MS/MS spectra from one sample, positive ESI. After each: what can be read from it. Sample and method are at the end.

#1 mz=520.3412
peakList = [(520.3394, 100, "C26H51NO7P+ precursor"), (184.0738, 43, "C5H15NO4P+"), (502.3303, 15, "C26H49NO6P+ loss of H2O"), (104.1081, 8, "C5H14NO+"), (124.9999, 2, "C2H6O4P+")]
Result: Fragments are those of a lysophosphatidylcholine. Mass fits LPC 18:2, C26H50NO7P, as [M+H]+. Retention 1.5 min.

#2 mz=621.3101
peakList = [(621.3104, 100, "C33H51O7P2+ precursor"), (509.1866, 41, "C25H35O7P2+"), (565.2493, 26, "C29H43O7P2+ loss of C4H8"), (453.1241, 12, "C21H27O7P2+"), (335.1781, 8), (223.0522, 8, "C11H12O3P+"), (279.1150, 8, "C15H20O3P+"), (271.2063, 5, "C19H27O+"), (433.1542, 3, "C19H31O7P2+"), (397.0612, 2, "C17H19O7P2+")]
Result: Ion C33H51O7P2+, likely [M+H]+ of C33H50O7P2; structure open. Class: Benzene and substituted derivatives. Retention 4.7 min.
Candidates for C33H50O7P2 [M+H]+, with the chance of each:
- CC(C)(C)c1ccc(OP2OCC3(CO2)COP(=O)(Oc2ccc(C(C)(C)C)cc2C(C)(C)C)OC3)c(C(C)(C)C)c1: 30%
- CC(C)(C)c1ccc(OP2(=O)OCC3(CO2)COP(=O)(c2ccc(C(C)(C)C)cc2C(C)(C)C)OC3)c(C(C)(C)C)c1 (in silico): 4%
- not listed: 66%

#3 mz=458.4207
peakList = [(458.4205, 100, "C27H56NO4+ precursor"), (325.3102, 14, "C21H41O2+"), (174.1484, 11, "C9H20NO2+"), (449.3428, 5), (156.1374, 3, "C9H18NO+"), (417.1577, 3), (383.3333, 2), (440.4041, 1), (393.3324, 1), (138.1270, 1, "C9H16N+")]
Result: Ion C27H56NO4+, likely [M+H]+ of C27H55NO4; structure open. Class: Fatty Acyls. Retention 5.2 min.
Candidates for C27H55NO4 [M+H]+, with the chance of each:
- CCCCCCCCCCCCCCCCCC(=O)OC(C)CN(CC(C)O)CC(C)O (in silico): 10%
- not listed: 90%

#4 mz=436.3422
peakList = [(149.0229, 100, "C8H5O3+"), (436.3426, 78, "C26H46NO4+ precursor"), (391.2843, 68, "C24H39O4+ loss of C2H7N"), (167.0328, 20), (279.1596, 15, "C16H23O4+"), (71.0880, 4)]
Result: Ion C26H46NO4+, likely [M+NH4]+ of C26H42O4; structure open. Class: Benzene and substituted derivatives. Retention 5.3 min.

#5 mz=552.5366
peakList = [(264.2680, 100, "C18H34N+"), (534.5220, 85, "C35H68NO2+ loss of H2O"), (552.5338, 20, "C35H70NO3+ precursor"), (282.2791, 18, "C18H36NO+"), (516.5130, 16, "C35H66NO+ loss of 2 H2O"), (252.2684, 11, "C17H34N+"), (504.5128, 5, "C34H66NO+ loss of CH4O2")]
Result: Head-group and chain ions give ceramide: Cer 18:1;O2/17:0, C35H69NO3, [M+H]+. Retention 7.1 min.

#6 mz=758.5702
peakList = [(758.5696, 100, "C42H81NO8P+ precursor"), (184.0726, 27, "C5H15NO4P+"), (579.5347, 13, "C37H71O4+"), (694.5385, 2, "C37H77NO8P+ loss of C5H4"), (391.2811, 2)]
Result: Fragments are those of a phosphatidylcholine. Mass fits PC 34:2, C42H80NO8P, as [M+H]+. Retention 9.6 min.

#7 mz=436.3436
peakList = [(149.0228, 100, "C8H5O3+"), (391.2850, 50, "C24H39O4+ loss of C2H7N"), (436.3452, 36, "C26H46NO4+ precursor"), (279.1508, 9), (167.0335, 9, "C8H7O4+"), (102.1293, 9)]
Result: Ion C26H46NO4+, likely [M+NH4]+ of C26H42O4; structure open. Class: Benzene and substituted derivatives. Retention 9.9 min.

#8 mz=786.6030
peakList = [(786.6013, 100, "C44H85NO8P+ precursor"), (782.5698, 56), (184.0733, 34, "C5H15NO4P+"), (369.3524, 4, "C27H45+")]
Result: phosphatidylcholine; PC 36:2; C44H84NO8P; [M+H]+. Retention 9.9 min.

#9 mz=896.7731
peakList = [(599.5022, 100, "C39H67O4+"), (879.7425, 86, "C57H99O6+ loss of NH3"), (896.7682, 70, "C57H102NO6+ precursor"), (601.5125, 16), (597.4890, 15, "C39H65O4+"), (861.7361, 11, "C57H97O5+ loss of H2O + NH3"), (600.5338, 10, "C39H70NO3+"), (263.2375, 9, "C18H31O+"), (601.1010, 8), (337.2749, 8, "C21H37O3+")]
Result: triacylglycerol; TG 54:6; C57H98O6; [M+NH4]+. Sum composition; the individual chains are not resolved. Retention 10.1 min.

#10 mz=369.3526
peakList = [(369.3528, 100, "C27H45+ precursor"), (161.1325, 14, "C12H17+"), (147.1168, 12, "C11H15+"), (135.1169, 8, "C10H15+"), (175.1482, 6, "C13H19+"), (243.2109, 6, "C18H27+"), (149.1325, 5, "C11H17+"), (215.1794, 5, "C16H23+"), (259.2421, 5, "C19H31+"), (203.1796, 4, "C15H23+")]
Result: Ion formula C27H45+; adduct and structure open. Class: Steroids and steroid derivatives. Possibly formed in the source. Retention 10.6 min.

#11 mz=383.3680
peakList = [(383.3674, 100, "C28H47+ precursor"), (369.3514, 15, "C27H45+ loss of CH2"), (161.1322, 11, "C12H17+"), (147.1163, 10, "C11H15+"), (135.1165, 6, "C10H15+"), (175.1477, 6, "C13H19+"), (215.1781, 4), (149.1320, 4, "C11H17+"), (133.1014, 4, "C10H13+"), (243.2103, 4, "C18H27+")]
Result: Ion formula C28H47+; adduct and structure open. Class: Steroids and steroid derivatives. Retention 10.8 min.
Candidates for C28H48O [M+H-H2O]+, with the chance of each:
- Campesterol, CC(C)C(C)CCC(C)C1CCC2C3CC=C4CC(O)CCC4(C)C3CCC12C: 8%
- CCC(C)CCCC(C)C1CCC2C3CC=C4CC(O)CCC4(C)C3CCC12C: 4%
- not listed: 88%

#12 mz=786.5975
peakList = [(786.6003, 100, "C44H85NO8P+ precursor"), (184.0731, 31, "C5H15NO4P+"), (492.4080, 13, "C30H54NO4+"), (391.2813, 3), (383.3683, 2, "C28H47+"), (124.9981, 2), (279.1619, 1), (784.0766, 1)]
Result: phosphatidylcholine; PC 36:2; C44H84NO8P; [M+H]+. Retention 10.9 min.

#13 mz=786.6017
peakList = [(786.5986, 100, "C44H85NO8P+ precursor"), (383.3685, 39, "C28H47+"), (184.0733, 28, "C5H15NO4P+"), (369.3546, 19, "C27H45+"), (682.6554, 5), (666.6303, 3), (478.3853, 2), (665.4506, 2)]
Result: Level 3: PC 36:2 | C44H84NO8P | [M+H]+. Sum composition; the individual chains are not resolved. Retention 11.2 min.

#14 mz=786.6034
peakList = [(786.6013, 100, "C44H85NO8P+ precursor"), (184.0732, 25, "C5H15NO4P+"), (696.5780, 19), (369.3528, 11, "C27H45+"), (579.5375, 5, "C37H71O4+"), (696.6675, 2), (581.5425, 2), (397.3850, 1, "C29H49+"), (694.5340, 1)]
Result: [M+H]+ of PC 36:2, C44H84NO8P (rule-based lipid annotation). Only the total of carbons and double bonds is known. Retention 11.4 min.

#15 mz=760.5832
peakList = [(760.5839, 100, "C42H83NO8P+ precursor"), (184.0729, 25, "C5H15NO4P+"), (695.5737, 24), (580.5367, 10)]
Result: Fragments are those of a phosphatidylcholine. Mass fits PC 34:1, C42H82NO8P, as [M+H]+. Only the total of carbons and double bonds is known. Retention 11.5 min.

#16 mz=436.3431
peakList = [(149.0228, 100, "C8H5O3+"), (436.3412, 94, "C26H46NO4+ precursor"), (391.2843, 84, "C24H39O4+ loss of C2H7N"), (167.0328, 25), (279.1598, 14, "C16H23O4+"), (419.3197, 11), (88.1121, 8), (71.0869, 6), (102.1291, 4), (113.1322, 4, "C8H17+")]
Result: Ion C26H46NO4+, likely [M+NH4]+ of C26H42O4; structure open. Class: Benzene and substituted derivatives. Retention 11.8 min.

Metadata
Source: Mus musculus
Treatment: maternal control diet plus BPA
Material: plasma
Time: 10 months
Data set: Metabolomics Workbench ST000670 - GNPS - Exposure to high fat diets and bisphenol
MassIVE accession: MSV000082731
